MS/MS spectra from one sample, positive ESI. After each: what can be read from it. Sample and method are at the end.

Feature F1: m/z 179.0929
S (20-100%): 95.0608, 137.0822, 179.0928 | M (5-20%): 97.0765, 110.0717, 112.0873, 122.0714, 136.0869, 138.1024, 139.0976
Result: Ion formula C8H11N4O+; adduct and structure open. Observed at 6.6 min.

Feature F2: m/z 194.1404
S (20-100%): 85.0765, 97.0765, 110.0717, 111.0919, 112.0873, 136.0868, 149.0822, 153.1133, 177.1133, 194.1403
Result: Ion formula C9H16N5+; adduct and structure open. Observed at 6.4 min.

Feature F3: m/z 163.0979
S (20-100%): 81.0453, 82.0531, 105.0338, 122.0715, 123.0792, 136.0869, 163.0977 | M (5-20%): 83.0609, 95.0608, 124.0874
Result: Ion formula C8H11N4+; adduct and structure open. Observed at 6.2 min.

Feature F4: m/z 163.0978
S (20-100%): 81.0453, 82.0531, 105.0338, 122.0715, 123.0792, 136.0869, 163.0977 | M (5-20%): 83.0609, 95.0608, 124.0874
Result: Ion formula C8H11N4+; adduct and structure open. Observed at 6.3 min.

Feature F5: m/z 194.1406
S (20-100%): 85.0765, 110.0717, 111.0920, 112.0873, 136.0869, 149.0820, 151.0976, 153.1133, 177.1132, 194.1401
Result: Ion formula C9H16N5+; adduct and structure open. Observed at 6.5 min.

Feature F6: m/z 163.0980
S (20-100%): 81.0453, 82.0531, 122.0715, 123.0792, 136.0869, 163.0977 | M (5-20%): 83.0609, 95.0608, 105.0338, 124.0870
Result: Ion formula C8H11N4+; adduct and structure open. Observed at 6.5 min.

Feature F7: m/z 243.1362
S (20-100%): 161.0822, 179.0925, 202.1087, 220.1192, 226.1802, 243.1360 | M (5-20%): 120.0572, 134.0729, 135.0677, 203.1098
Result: Ion formula C12H15N6+; adduct and structure open. This ion alone may not settle the call. Observed at 6.5 min.

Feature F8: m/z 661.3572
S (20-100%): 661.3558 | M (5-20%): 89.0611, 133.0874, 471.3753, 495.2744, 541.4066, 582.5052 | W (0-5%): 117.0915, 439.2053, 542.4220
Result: No annotation. Observed at 6.3 min.

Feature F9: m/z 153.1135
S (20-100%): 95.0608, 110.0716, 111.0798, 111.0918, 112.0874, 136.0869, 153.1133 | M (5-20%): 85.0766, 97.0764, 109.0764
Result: Ion formula C7H13N4+; adduct and structure open. Observed at 6.3 min.

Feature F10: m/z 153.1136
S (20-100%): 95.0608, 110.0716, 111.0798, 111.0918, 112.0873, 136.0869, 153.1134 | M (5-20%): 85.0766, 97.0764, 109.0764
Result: Ion formula C7H13N4+; adduct and structure open. Observed at 6.5 min.

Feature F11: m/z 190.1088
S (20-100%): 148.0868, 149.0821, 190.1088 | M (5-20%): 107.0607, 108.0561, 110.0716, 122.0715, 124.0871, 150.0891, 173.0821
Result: Ion formula C9H12N5+; adduct and structure open. Observed at 6.1 min.

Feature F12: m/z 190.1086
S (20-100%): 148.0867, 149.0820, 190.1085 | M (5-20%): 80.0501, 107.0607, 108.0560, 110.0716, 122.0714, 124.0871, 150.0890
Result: Ion formula C9H12N5+; adduct and structure open. Observed at 6.4 min.

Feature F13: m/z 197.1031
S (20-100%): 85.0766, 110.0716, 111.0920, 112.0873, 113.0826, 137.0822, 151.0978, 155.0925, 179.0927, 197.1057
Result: C8H13N4O2+; most likely C8H12N4O2 as [M+H]+. No structure assigned. Observed at 6.6 min.
Chance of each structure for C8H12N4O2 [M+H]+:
  2-acetamido-3-(1H-imidazol-5-yl)propanamide, CC(=O)NC(Cc1cnc[nH]1)C(N)=O, p=9%
  N-acetyl-2-amino-3-(1H-imidazol-5-yl)propanamide, CC(=O)NC(=O)C(N)Cc1cnc[nH]1, p=6%
  CC(=N)NC(Cc1cnc[nH]1)C(=O)O (in silico), p=3%
  other, p=82%

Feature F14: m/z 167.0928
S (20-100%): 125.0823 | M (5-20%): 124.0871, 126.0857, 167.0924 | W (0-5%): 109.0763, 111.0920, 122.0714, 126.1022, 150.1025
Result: Ion formula C7H11N4O+; adduct and structure open. Observed at 6.6 min.

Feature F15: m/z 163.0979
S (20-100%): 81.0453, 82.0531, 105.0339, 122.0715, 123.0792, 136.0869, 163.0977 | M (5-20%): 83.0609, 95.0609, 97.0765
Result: Ion formula C8H11N4+; adduct and structure open. Observed at 6.4 min.

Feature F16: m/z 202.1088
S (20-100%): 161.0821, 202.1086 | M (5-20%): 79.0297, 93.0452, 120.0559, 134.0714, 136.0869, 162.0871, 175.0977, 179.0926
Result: Ion formula C10H12N5+; adduct and structure open. Observed at 6.5 min.

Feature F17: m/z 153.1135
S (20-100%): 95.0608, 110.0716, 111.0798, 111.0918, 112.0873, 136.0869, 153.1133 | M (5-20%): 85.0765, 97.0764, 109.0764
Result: Ion formula C7H13N4+; adduct and structure open. Observed at 6.4 min.

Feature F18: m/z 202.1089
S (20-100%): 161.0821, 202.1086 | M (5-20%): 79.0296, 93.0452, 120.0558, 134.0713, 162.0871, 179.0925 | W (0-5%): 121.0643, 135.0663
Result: Ion formula C10H12N5+; adduct and structure open. Observed at 6.3 min.

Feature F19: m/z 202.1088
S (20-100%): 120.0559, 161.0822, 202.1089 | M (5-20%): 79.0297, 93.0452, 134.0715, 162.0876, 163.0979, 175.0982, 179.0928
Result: Ion formula C10H12N5+; adduct and structure open. Observed at 6.6 min.

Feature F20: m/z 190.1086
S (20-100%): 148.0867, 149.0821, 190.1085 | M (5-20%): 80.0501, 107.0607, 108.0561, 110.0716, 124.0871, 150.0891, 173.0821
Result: Ion formula C9H12N5+; adduct and structure open. Observed at 6.6 min.

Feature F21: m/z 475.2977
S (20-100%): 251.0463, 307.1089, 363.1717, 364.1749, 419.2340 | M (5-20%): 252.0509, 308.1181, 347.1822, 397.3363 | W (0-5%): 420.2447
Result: C28H44O4P+; most likely C28H43O4P as [M+H]+. No structure assigned. Class: Organic phosphoric acids and derivatives. Observed at 6.5 min.
Chance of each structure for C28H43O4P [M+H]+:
  bis(2,4-ditert-butylphenyl) hydrogen phosphate, CC(C)(C)c1ccc(OP(=O)(O)Oc2ccc(C(C)(C)C)cc2C(C)(C)C)c(C(C)(C)C)c1, p=30%
  bis(2,6-ditert-butylphenyl) hydrogen phosphate, CC(C)(C)c1cccc(C(C)(C)C)c1OP(=O)(O)Oc1c(C(C)(C)C)cccc1C(C)(C)C, p=7%
  CC(C)(C)CC(C)(C)c1ccc(OP(=O)(O)Oc2ccc(C(C)(C)CC(C)(C)C)cc2)cc1, p=4%
  bis(3,5-ditert-butylphenyl) hydrogen phosphate, CC(C)(C)c1cc(OP(=O)(O)Oc2cc(C(C)(C)C)cc(C(C)(C)C)c2)cc(C(C)(C)C)c1, p=3%
  other, p=56%

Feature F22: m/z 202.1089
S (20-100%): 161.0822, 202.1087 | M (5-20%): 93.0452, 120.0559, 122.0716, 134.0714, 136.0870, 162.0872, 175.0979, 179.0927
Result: Ion formula C10H12N5+; adduct and structure open. Observed at 6.1 min.

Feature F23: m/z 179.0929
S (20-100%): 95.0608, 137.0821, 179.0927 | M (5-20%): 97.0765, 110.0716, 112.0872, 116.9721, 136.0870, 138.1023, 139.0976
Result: Ion formula C8H11N4O+; adduct and structure open. Observed at 6.3 min.

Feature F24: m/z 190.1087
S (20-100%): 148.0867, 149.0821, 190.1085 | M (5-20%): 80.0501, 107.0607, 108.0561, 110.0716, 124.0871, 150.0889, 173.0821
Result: Ion formula C9H12N5+; adduct and structure open. Observed at 6.7 min.

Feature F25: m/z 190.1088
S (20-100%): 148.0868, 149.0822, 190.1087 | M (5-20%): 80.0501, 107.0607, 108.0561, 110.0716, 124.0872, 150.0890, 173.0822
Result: Ion formula C9H12N5+; adduct and structure open. Observed at 6.5 min.

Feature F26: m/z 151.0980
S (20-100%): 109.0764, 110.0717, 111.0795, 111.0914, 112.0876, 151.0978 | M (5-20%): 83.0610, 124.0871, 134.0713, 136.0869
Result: Ion formula C7H11N4+; adduct and structure open. May be an in-source fragment. Observed at 6.6 min.

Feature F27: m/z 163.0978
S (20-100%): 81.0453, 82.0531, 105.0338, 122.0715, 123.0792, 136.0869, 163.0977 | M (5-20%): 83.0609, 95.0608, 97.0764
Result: Ion formula C8H11N4+; adduct and structure open. Observed at 6.1 min.

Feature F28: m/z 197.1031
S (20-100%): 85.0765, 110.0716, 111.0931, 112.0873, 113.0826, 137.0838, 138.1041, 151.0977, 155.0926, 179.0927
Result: C8H13N4O2+; most likely C8H12N4O2 as [M+H]+. No structure assigned. Observed at 6.4 min.
Chance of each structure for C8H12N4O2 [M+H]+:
  2-acetamido-3-(1H-imidazol-5-yl)propanamide, CC(=O)NC(Cc1cnc[nH]1)C(N)=O, p=9%
  N-acetyl-2-amino-3-(1H-imidazol-5-yl)propanamide, CC(=O)NC(=O)C(N)Cc1cnc[nH]1, p=6%
  CC(=N)NC(Cc1cnc[nH]1)C(=O)O (in silico), p=3%
  other, p=82%

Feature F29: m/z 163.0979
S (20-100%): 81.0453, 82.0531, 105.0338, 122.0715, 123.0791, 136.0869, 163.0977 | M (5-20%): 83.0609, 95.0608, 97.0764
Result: Ion formula C8H11N4+; adduct and structure open. Observed at 6.6 min.

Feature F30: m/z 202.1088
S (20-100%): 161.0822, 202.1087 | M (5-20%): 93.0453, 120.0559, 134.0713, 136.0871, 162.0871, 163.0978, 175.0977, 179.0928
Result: Ion formula C10H12N5+; adduct and structure open. Observed at 6.5 min.

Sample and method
Listed for the study as a whole: Homo sapiens, environmental samples
Mass spectrometer: Orbitrap (Q-Exactive)
Study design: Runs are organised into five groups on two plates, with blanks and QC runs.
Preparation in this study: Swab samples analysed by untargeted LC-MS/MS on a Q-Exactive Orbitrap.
Material: swab
